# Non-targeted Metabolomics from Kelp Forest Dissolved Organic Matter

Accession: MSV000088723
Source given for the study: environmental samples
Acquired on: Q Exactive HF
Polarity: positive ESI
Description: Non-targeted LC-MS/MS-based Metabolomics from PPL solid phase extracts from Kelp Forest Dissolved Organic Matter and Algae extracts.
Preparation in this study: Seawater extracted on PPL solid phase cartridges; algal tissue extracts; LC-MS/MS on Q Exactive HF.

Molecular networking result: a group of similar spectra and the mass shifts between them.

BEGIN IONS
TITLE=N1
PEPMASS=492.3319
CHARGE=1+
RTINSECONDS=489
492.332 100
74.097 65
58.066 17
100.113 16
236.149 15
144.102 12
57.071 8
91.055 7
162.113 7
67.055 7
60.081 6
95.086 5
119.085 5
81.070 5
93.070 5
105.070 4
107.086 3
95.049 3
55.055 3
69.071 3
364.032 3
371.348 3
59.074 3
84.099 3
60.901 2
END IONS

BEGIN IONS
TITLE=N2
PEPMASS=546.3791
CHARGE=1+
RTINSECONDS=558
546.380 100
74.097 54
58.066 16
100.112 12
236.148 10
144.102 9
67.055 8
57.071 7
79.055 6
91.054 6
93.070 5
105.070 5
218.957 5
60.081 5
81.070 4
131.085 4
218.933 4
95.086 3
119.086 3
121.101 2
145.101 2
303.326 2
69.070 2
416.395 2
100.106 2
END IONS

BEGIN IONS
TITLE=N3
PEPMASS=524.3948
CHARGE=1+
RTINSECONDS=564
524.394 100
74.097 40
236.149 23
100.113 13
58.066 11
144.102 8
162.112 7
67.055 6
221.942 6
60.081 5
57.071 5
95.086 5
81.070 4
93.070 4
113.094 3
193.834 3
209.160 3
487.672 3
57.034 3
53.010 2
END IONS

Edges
N1 to N2: +54.047, +C4H6
N1 to N3: +32.063, +C2H8

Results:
N1: Lipid: LDGTS 18:5 (C28H45NO6, [M+H]+).
N2: Ion formula C32H52NO6+; adduct and structure open.
N3: Lipid: LDGTS 20:3 (C30H53NO6, [M+H]+).
